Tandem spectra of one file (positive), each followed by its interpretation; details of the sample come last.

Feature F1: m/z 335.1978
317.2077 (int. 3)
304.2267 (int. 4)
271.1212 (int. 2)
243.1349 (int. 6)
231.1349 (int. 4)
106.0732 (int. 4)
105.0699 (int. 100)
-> C19H23N6+; most likely C19H22N6 as [M+H]+. No structure assigned. Retention time: 4.7 min.
Possible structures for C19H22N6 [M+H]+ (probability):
- 0.05 2-N,4-N-bis(2-phenylethyl)-1,3,5-triazine-2,4,6-triamine, Nc1nc(NCCc2ccccc2)nc(NCCc2ccccc2)n1
- 0.05 Cc1ccccc1CNc1nc(N)nc(NCc2ccccc2C)n1 (in silico)
- 0.03 Cc1ccc(CNc2nc(N)nc(NCc3ccc(C)cc3)n2)cc1 (in silico)
- 0.87 other
Peak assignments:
- 243.1349 C12H15N6+
- 231.1349 C11H15N6+
- 105.0699 C8H9+

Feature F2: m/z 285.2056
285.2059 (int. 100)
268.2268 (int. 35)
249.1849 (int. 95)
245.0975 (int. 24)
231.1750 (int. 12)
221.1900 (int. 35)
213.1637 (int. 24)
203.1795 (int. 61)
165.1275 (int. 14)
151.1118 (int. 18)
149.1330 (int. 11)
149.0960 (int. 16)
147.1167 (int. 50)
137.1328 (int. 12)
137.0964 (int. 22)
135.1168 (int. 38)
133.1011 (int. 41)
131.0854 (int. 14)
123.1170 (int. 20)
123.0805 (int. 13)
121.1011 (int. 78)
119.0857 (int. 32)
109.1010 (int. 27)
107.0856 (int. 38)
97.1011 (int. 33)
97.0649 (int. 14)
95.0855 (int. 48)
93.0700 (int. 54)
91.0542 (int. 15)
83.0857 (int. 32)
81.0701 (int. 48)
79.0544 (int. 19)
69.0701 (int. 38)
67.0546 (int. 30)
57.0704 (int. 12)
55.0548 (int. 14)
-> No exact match. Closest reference: Nephrosteranic acid, CCCCCCCCCCCC1OC(=O)C(C)C1C(=O)O ([M+H]+ 299.2217), shifted by -14.0157 (-CH2). Formula C16H28O4, [M+H]+. The scaffold is a hypothesis. Retention time: 4.8 min.
Peak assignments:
- 285.2059 C16H29O4+ precursor
- 249.1849 C16H25O2+
- 221.1900 C15H25O+
- 203.1795 C15H23+
- 151.1118 C10H15O+
- 149.1330 C11H17+
- 147.1167 C11H15+
- 137.1328 C10H17+
- 137.0964 C9H13O+
- 135.1168 C10H15+
- 133.1011 C10H13+
- 123.1170 C9H15+
- 123.0805 C8H11O+
- 121.1011 C9H13+
- 119.0857 C9H11+
- 109.1010 C8H13+
- 107.0856 C8H11+
- 97.1011 C7H13+
- 97.0649 C6H9O+
- 95.0855 C7H11+
- 93.0700 C7H9+
- 91.0542 C7H7+
- 83.0857 C6H11+
- 81.0701 C6H9+
- 79.0544 C6H7+
- 69.0701 C5H9+
- 67.0546 C5H7+
- 57.0704 C4H9+
- 55.0548 C4H7+

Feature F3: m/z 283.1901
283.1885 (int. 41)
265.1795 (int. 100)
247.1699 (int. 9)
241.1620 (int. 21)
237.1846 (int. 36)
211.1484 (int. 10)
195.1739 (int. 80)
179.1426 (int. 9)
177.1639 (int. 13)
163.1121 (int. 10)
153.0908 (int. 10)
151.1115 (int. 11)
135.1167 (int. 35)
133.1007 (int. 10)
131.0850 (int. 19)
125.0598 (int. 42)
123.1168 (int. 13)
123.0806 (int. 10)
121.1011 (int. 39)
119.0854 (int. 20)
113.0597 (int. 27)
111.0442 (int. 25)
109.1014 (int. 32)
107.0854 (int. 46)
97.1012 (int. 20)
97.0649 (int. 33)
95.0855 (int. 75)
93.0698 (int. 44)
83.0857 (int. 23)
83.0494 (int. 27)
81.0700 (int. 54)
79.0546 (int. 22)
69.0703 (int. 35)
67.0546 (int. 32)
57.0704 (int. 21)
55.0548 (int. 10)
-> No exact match. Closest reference: 5-(6-Methyl-6-hydroxyheptyl)furan-2(5H)-one, CC(C)(O)CCCCCC1C=CC(=O)O1 ([M+H-H2O]+ 195.1380), shifted by +88.0524 (+C4H8O2). Ion formula C16H27O4+. The link is tentative. Retention time: 4.8 min.
Peak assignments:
- 283.1885 C16H27O4+ precursor
- 265.1795 C16H25O3+
- 247.1699 C16H23O2+
- 237.1846 C15H25O2+
- 153.0908 C9H13O2+
- 135.1167 C10H15+
- 133.1007 C10H13+
- 131.0850 C10H11+
- 125.0598 C7H9O2+
- 123.1168 C9H15+
- 121.1011 C9H13+
- 119.0854 C9H11+
- 113.0597 C6H9O2+
- 111.0442 C6H7O2+
- 109.1014 C8H13+
- 107.0854 C8H11+
- 97.1012 C7H13+
- 97.0649 C6H9O+
- 95.0855 C7H11+
- 93.0698 C7H9+
- 83.0857 C6H11+
- 83.0494 C5H7O+
- 81.0700 C6H9+
- 79.0546 C6H7+
- 69.0703 C5H9+
- 67.0546 C5H7+
- 57.0704 C4H9+
- 55.0548 C4H7+

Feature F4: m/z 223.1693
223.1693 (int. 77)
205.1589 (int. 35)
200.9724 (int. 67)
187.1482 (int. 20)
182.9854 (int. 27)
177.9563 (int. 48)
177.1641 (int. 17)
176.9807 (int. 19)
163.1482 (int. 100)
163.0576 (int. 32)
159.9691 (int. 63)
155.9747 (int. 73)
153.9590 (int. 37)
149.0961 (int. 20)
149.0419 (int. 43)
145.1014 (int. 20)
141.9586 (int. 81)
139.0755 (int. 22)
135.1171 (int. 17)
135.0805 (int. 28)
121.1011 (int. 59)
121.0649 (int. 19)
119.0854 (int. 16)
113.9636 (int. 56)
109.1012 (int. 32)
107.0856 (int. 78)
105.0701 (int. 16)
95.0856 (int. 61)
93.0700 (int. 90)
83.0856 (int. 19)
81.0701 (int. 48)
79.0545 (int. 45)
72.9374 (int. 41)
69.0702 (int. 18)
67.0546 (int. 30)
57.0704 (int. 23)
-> Ion formula C14H23O2+; adduct and structure open. Retention time: 4.9 min.
Peak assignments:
- 223.1693 C14H23O2+ precursor
- 205.1589 C14H21O+
- 187.1482 C14H19+
- 177.1641 C13H21+
- 163.1482 C12H19+
- 149.0961 C10H13O+
- 145.1014 C11H13+
- 139.0755 C8H11O2+
- 135.1171 C10H15+
- 135.0805 C9H11O+
- 121.1011 C9H13+
- 121.0649 C8H9O+
- 119.0854 C9H11+
- 109.1012 C8H13+
- 107.0856 C8H11+
- 105.0701 C8H9+
- 95.0856 C7H11+
- 93.0700 C7H9+
- 83.0856 C6H11+
- 81.0701 C6H9+
- 79.0545 C6H7+
- 69.0702 C5H9+
- 67.0546 C5H7+
- 57.0704 C4H9+

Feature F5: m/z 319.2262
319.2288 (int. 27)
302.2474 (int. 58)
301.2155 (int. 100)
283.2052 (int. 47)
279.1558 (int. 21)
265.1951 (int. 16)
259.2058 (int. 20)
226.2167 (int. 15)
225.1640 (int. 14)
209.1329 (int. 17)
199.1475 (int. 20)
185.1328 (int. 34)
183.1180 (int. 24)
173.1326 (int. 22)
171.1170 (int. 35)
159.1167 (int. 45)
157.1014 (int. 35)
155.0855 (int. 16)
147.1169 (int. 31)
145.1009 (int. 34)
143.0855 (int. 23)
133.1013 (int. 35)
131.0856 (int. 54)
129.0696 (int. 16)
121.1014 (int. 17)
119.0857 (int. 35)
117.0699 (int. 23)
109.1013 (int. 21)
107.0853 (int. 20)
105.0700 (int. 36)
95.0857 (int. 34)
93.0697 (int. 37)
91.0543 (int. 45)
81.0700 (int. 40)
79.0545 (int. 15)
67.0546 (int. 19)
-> Ion formula C20H31O3+; adduct and structure open. Retention time: 4.9 min.
Peak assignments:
- 319.2288 C20H31O3+ precursor
- 301.2155 C20H29O2+
- 283.2052 C20H27O+
- 265.1951 C20H25+
- 259.2058 C18H27O+
- 225.1640 C17H21+
- 199.1475 C15H19+
- 185.1328 C14H17+
- 173.1326 C13H17+
- 171.1170 C13H15+
- 159.1167 C12H15+
- 157.1014 C12H13+
- 155.0855 C12H11+
- 147.1169 C11H15+
- 145.1009 C11H13+
- 143.0855 C11H11+
- 133.1013 C10H13+
- 131.0856 C10H11+
- 129.0696 C10H9+
- 121.1014 C9H13+
- 119.0857 C9H11+
- 117.0699 C9H9+
- 109.1013 C8H13+
- 107.0853 C8H11+
- 105.0700 C8H9+
- 95.0857 C7H11+
- 93.0697 C7H9+
- 91.0543 C7H7+
- 81.0700 C6H9+
- 79.0545 C6H7+
- 67.0546 C5H7+

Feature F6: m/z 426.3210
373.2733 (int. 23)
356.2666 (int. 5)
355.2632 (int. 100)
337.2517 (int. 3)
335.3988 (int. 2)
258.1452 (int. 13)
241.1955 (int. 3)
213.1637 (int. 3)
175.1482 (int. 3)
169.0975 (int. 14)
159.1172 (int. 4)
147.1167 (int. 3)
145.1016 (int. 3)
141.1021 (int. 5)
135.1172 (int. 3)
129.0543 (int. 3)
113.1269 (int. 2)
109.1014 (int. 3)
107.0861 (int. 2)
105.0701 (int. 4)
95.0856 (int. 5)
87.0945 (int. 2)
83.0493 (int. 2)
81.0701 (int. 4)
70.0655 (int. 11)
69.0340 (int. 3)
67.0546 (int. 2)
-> Ion formula C24H44NO5+; adduct and structure open. Likely class: Steroids and steroid derivatives. Retention time: 5.0 min.
Peak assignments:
- 373.2733 C24H37O3+
- 355.2632 C24H35O2+
- 159.1172 C12H15+
- 95.0856 C7H11+

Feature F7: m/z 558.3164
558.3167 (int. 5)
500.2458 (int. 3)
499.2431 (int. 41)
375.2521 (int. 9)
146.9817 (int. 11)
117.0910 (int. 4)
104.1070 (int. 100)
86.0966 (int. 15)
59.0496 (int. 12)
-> C26H50NNaO8P+; most likely C26H50NO8P as [M+Na]+. No structure assigned. Likely class: Glycerophospholipids. Retention time: 5.0 min.
Peak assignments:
- 558.3167 C26H50NNaO8P+ precursor
- 499.2431 C23H41NaO8P+
- 146.9817 C2H5NaO4P+
- 117.0910 C6H13O2+
- 104.1070 C5H14NO+
- 86.0966 C5H12N+
- 59.0496 C3H7O+

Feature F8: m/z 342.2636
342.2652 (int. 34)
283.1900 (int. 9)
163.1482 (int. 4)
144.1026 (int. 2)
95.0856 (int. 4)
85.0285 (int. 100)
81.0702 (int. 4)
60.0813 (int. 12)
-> CAR 12:1, C19H35NO4, [M+H]+; acylcarnitine by its class-specific fragments. Retention time: 5.0 min.
Peak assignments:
- 342.2652 C19H36NO4+ precursor
- 283.1900 C16H27O4+
- 85.0285 C4H5O2+
- 81.0702 C6H9+
- 60.0813 C3H10N+

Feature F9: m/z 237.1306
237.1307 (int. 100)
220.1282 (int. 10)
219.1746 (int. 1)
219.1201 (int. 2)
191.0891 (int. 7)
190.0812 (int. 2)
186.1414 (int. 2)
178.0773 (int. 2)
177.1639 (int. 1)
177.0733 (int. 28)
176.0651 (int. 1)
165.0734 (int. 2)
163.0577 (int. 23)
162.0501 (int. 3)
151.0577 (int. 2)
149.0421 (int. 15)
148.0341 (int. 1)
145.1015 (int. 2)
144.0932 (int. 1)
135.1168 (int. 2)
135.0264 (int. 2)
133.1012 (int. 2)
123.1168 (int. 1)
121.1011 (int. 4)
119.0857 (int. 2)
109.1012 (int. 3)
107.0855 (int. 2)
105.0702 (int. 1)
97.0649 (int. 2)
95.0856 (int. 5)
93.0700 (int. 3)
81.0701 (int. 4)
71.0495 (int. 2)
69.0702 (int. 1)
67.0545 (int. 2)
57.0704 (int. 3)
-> Ion formula C14H21OS+; adduct and structure open. Retention time: 5.1 min.
Peak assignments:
- 237.1307 C14H21OS+ precursor
- 220.1282 C14H20S+•
- 219.1201 C14H19S+
- 191.0891 C12H15S+
- 177.1639 C13H21+
- 177.0733 C11H13S+
- 165.0734 C10H13S+
- 163.0577 C10H11S+
- 151.0577 C9H11S+
- 149.0421 C9H9S+
- 145.1015 C11H13+
- 135.1168 C10H15+
- 135.0264 C8H7S+
- 133.1012 C10H13+
- 123.1168 C9H15+
- 121.1011 C9H13+
- 119.0857 C9H11+
- 109.1012 C8H13+
- 107.0855 C8H11+
- 105.0702 C8H9+
- 97.0649 C6H9O+
- 95.0856 C7H11+
- 93.0700 C7H9+
- 81.0701 C6H9+
- 71.0495 C4H7O+
- 69.0702 C5H9+
- 67.0545 C5H7+
- 57.0704 C4H9+

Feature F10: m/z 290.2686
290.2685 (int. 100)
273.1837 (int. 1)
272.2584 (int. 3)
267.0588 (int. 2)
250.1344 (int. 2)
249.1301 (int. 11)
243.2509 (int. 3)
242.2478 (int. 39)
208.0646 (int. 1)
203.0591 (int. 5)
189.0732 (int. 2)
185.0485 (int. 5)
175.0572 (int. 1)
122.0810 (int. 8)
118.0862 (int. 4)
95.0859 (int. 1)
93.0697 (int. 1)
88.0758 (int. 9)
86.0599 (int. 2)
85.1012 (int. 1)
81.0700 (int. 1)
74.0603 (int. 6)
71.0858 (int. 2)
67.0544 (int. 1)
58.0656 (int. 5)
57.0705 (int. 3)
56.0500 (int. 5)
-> Ion formula C16H36NO3+; adduct and structure open. Retention time: 5.1 min.
Possible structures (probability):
- 0.07 16-hydroxypalmitic acid, O=C(O)CCCCCCCCCCCCCCCO as [M+NH4]+
- 0.03 N,N-bis(2-hydroxyethyl)dodecan-1-amine oxide, CCCCCCCCCCCC[N+]([O-])(CCO)CCO as [M+H]+
- 0.90 other
Peak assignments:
- 290.2685 C16H36NO3+ precursor
- 272.2584 C16H34NO2+
- 242.2478 C15H32NO+
- 122.0810 C4H12NO3+
- 118.0862 C5H12NO2+
- 88.0758 C4H10NO+
- 86.0599 C4H8NO+
- 74.0603 C3H8NO+
- 71.0858 C5H11+
- 58.0656 C3H8N+
- 57.0705 C4H9+
- 56.0500 C3H6N+

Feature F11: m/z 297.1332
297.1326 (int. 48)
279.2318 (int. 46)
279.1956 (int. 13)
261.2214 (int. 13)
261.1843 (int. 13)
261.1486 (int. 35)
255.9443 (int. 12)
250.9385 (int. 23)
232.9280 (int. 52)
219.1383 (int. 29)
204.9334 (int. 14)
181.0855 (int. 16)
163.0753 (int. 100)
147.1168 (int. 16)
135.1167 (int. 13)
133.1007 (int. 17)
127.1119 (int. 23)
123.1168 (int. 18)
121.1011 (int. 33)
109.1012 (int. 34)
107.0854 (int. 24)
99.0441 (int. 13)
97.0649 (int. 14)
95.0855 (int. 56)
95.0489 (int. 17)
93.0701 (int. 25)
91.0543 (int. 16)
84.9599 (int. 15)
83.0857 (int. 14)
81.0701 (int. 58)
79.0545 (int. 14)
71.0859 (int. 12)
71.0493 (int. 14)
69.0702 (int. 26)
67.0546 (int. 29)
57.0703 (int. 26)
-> Ion formula C15H21O6+; adduct and structure open. Retention time: 5.1 min.
Peak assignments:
- 297.1326 C15H21O6+ precursor
- 219.1383 C14H19O2+
- 181.0855 C10H13O3+
- 163.0753 C10H11O2+
- 147.1168 C11H15+
- 135.1167 C10H15+
- 133.1007 C10H13+
- 127.1119 C8H15O+
- 123.1168 C9H15+
- 121.1011 C9H13+
- 109.1012 C8H13+
- 107.0854 C8H11+
- 99.0441 C5H7O2+
- 97.0649 C6H9O+
- 95.0855 C7H11+
- 95.0489 C6H7O+
- 93.0701 C7H9+
- 91.0543 C7H7+
- 83.0857 C6H11+
- 81.0701 C6H9+
- 79.0545 C6H7+
- 71.0859 C5H11+
- 71.0493 C4H7O+
- 69.0702 C5H9+
- 67.0546 C5H7+
- 57.0703 C4H9+

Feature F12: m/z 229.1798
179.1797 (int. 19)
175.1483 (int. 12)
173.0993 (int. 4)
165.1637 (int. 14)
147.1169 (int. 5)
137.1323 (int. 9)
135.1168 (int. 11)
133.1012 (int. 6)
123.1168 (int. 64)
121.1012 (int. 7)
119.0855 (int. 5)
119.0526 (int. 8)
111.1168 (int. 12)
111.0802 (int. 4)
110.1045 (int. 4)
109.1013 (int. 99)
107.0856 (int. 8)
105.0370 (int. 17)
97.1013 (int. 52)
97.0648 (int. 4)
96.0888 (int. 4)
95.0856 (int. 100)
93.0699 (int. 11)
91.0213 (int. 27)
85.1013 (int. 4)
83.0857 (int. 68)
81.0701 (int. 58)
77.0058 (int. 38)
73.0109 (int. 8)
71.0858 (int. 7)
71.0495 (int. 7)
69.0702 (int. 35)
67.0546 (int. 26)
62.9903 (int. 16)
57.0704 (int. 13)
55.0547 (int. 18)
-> C13H25O3+; most likely C13H24O3 as [M+H]+. No structure assigned. Retention time: 5.1 min.
Possible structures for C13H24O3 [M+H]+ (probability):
- 0.15 12-keto tridecanoic acid, CC(=O)CCCCCCCCCCC(=O)O
- 0.85 other
Peak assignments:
- 175.1483 C13H19+
- 165.1637 C12H21+
- 147.1169 C11H15+
- 137.1323 C10H17+
- 135.1168 C10H15+
- 133.1012 C10H13+
- 123.1168 C9H15+
- 121.1012 C9H13+
- 119.0855 C9H11+
- 111.1168 C8H15+
- 111.0802 C7H11O+
- 109.1013 C8H13+
- 107.0856 C8H11+
- 97.1013 C7H13+
- 97.0648 C6H9O+
- 95.0856 C7H11+
- 93.0699 C7H9+
- 83.0857 C6H11+
- 81.0701 C6H9+
- 71.0858 C5H11+
- 71.0495 C4H7O+
- 69.0702 C5H9+
- 67.0546 C5H7+
- 57.0704 C4H9+
- 55.0547 C4H7+

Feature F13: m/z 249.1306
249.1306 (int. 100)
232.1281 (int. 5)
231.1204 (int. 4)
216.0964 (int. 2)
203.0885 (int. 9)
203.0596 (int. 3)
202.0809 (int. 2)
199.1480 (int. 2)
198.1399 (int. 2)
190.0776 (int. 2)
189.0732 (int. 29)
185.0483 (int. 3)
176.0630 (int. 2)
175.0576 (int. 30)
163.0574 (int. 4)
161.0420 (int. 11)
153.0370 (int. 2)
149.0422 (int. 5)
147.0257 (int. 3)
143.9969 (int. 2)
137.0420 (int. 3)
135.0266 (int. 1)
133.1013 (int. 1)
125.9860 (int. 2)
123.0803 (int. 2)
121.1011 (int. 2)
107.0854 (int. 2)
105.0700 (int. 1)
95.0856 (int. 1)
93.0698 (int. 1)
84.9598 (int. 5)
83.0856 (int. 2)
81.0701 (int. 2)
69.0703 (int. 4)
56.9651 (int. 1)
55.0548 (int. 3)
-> Ion formula C15H21OS+; adduct and structure open. Retention time: 5.2 min.
Peak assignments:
- 249.1306 C15H21OS+ precursor
- 232.1281 C15H20S+•
- 231.1204 C15H19S+
- 203.0885 C13H15S+
- 199.1480 C15H19+
- 189.0732 C12H13S+
- 175.0576 C11H11S+
- 163.0574 C10H11S+
- 161.0420 C10H9S+
- 153.0370 C8H9OS+
- 149.0422 C9H9S+
- 147.0257 C9H7S+
- 137.0420 C8H9S+
- 123.0803 C8H11O+
- 121.1011 C9H13+
- 107.0854 C8H11+
- 83.0856 C6H11+
- 81.0701 C6H9+
- 69.0703 C5H9+
- 55.0548 C4H7+

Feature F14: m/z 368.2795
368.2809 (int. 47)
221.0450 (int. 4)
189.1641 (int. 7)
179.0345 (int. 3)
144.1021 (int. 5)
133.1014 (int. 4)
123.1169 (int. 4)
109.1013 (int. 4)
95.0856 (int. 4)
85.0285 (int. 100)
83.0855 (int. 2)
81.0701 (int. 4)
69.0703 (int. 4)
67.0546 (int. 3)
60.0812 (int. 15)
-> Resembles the [M+H]+ spectrum of CAR 18:2 (m/z 424.3421); the precursor differs by -C4H8. Ion C21H38NO4+, neutral C21H37NO4. Suggests C4H8 fewer (shorter chain). The formula is firmer than the structure. Retention time: 5.3 min.
Peak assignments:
- 368.2809 C21H38NO4+ precursor
- 189.1641 C14H21+
- 144.1021 C7H14NO2+
- 123.1169 C9H15+
- 109.1013 C8H13+
- 95.0856 C7H11+
- 85.0285 C4H5O2+
- 83.0855 C6H11+
- 81.0701 C6H9+
- 69.0703 C5H9+
- 67.0546 C5H7+
- 60.0812 C3H10N+

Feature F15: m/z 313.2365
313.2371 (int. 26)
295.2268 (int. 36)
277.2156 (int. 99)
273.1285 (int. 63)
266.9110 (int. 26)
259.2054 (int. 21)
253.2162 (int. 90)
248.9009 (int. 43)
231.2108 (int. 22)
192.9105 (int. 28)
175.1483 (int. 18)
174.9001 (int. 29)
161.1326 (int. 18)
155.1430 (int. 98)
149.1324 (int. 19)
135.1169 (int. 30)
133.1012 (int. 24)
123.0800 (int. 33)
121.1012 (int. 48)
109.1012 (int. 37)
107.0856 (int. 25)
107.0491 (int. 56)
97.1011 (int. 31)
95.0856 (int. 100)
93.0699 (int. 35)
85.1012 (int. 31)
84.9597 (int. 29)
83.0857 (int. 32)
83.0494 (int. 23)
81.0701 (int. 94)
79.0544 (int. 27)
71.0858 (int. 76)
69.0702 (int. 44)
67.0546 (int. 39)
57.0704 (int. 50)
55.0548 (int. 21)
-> Ion formula C18H33O4+; adduct and structure open. Retention time: 5.4 min.
Peak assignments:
- 313.2371 C18H33O4+ precursor
- 295.2268 C18H31O3+
- 277.2156 C18H29O2+
- 259.2054 C18H27O+
- 253.2162 C16H29O2+
- 231.2108 C17H27+
- 161.1326 C12H17+
- 155.1430 C10H19O+
- 149.1324 C11H17+
- 135.1169 C10H15+
- 133.1012 C10H13+
- 123.0800 C8H11O+
- 121.1012 C9H13+
- 109.1012 C8H13+
- 107.0856 C8H11+
- 107.0491 C7H7O+
- 97.1011 C7H13+
- 95.0856 C7H11+
- 93.0699 C7H9+
- 85.1012 C6H13+
- 83.0857 C6H11+
- 83.0494 C5H7O+
- 81.0701 C6H9+
- 79.0544 C6H7+
- 71.0858 C5H11+
- 69.0702 C5H9+
- 67.0546 C5H7+
- 57.0704 C4H9+
- 55.0548 C4H7+

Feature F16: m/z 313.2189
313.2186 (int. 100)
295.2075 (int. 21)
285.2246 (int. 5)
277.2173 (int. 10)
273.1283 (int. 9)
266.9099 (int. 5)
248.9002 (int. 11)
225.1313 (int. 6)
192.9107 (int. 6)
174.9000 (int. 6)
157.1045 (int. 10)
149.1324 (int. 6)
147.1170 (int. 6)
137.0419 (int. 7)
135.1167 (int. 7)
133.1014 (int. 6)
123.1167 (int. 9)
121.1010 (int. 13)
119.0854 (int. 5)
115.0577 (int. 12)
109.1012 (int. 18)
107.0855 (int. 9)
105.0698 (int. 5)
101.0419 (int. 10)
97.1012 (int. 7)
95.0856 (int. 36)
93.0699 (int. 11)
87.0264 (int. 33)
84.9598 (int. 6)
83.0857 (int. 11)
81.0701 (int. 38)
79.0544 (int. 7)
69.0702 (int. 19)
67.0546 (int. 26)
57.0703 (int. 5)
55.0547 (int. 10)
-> The ion is best explained as C18H33O2S+. Retention time: 5.6 min.
Peak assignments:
- 313.2186 C18H33O2S+ precursor
- 285.2246 C17H33OS+
- 277.2173 C18H29O2+
- 225.1313 C13H21OS+
- 157.1045 C9H17S+
- 149.1324 C11H17+
- 147.1170 C11H15+
- 137.0419 C8H9S+
- 135.1167 C10H15+
- 133.1014 C10H13+
- 123.1167 C9H15+
- 121.1010 C9H13+
- 119.0854 C9H11+
- 115.0577 C6H11S+
- 109.1012 C8H13+
- 107.0855 C8H11+
- 105.0698 C8H9+
- 101.0419 C5H9S+
- 97.1012 C7H13+
- 95.0856 C7H11+
- 93.0699 C7H9+
- 87.0264 C4H7S+
- 83.0857 C6H11+
- 81.0701 C6H9+
- 79.0544 C6H7+
- 69.0702 C5H9+
- 67.0546 C5H7+
- 57.0703 C4H9+
- 55.0547 C4H7+

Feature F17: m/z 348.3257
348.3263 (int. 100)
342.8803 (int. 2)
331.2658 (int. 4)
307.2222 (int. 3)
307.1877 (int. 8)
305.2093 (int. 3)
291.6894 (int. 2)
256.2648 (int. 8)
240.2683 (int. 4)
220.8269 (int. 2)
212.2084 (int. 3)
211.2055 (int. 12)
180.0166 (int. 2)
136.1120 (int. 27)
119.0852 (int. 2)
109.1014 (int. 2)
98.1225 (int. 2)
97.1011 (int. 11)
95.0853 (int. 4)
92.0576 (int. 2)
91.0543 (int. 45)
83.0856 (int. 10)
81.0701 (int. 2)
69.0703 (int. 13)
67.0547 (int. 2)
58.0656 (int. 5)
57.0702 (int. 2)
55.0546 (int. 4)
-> Ion formula C23H42NO+; adduct and structure open. Likely class: Benzene and substituted derivatives. Retention time: 5.8 min.
Peak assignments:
- 348.3263 C23H42NO+ precursor
- 240.2683 C16H34N+
- 211.2055 C14H27O+
- 136.1120 C9H14N+
- 119.0852 C9H11+
- 109.1014 C8H13+
- 97.1011 C7H13+
- 95.0853 C7H11+
- 91.0543 C7H7+
- 83.0856 C6H11+
- 81.0701 C6H9+
- 69.0703 C5H9+
- 58.0656 C3H8N+
- 57.0702 C4H9+
- 55.0546 C4H7+

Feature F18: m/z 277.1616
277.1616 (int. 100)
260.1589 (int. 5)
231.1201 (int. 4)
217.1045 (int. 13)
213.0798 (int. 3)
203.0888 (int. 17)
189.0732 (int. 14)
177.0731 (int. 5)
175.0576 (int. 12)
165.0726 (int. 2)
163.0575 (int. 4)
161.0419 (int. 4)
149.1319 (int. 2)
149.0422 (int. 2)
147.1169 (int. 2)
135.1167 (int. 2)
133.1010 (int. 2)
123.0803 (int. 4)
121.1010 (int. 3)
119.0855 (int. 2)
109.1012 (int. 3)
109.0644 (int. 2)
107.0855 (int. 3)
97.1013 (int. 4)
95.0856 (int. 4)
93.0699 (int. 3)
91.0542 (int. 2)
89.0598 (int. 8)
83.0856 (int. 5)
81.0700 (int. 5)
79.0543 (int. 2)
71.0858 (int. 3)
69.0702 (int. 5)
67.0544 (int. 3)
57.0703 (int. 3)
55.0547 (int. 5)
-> Ion formula C17H25OS+; adduct and structure open. Retention time: 5.9 min.
Peak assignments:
- 277.1616 C17H25OS+ precursor
- 260.1589 C17H24S+•
- 231.1201 C15H19S+
- 217.1045 C14H17S+
- 203.0888 C13H15S+
- 189.0732 C12H13S+
- 177.0731 C11H13S+
- 175.0576 C11H11S+
- 165.0726 C10H13S+
- 163.0575 C10H11S+
- 161.0419 C10H9S+
- 149.1319 C11H17+
- 149.0422 C9H9S+
- 147.1169 C11H15+
- 135.1167 C10H15+
- 133.1010 C10H13+
- 123.0803 C8H11O+
- 121.1010 C9H13+
- 119.0855 C9H11+
- 109.1012 C8H13+
- 109.0644 C7H9O+
- 107.0855 C8H11+
- 97.1013 C7H13+
- 95.0856 C7H11+
- 93.0699 C7H9+
- 91.0542 C7H7+
- 83.0856 C6H11+
- 81.0700 C6H9+
- 79.0543 C6H7+
- 71.0858 C5H11+
- 69.0702 C5H9+
- 67.0544 C5H7+
- 57.0703 C4H9+
- 55.0547 C4H7+

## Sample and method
Species: Mus musculus
Acquired on: Q Exactive
Method: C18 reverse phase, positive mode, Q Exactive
Extract: methanol-water (4:1)
Material: serum
Strain: C57BL/6N
Treatment: sleep deprivation
Project: ONR Primary - plasma
Repository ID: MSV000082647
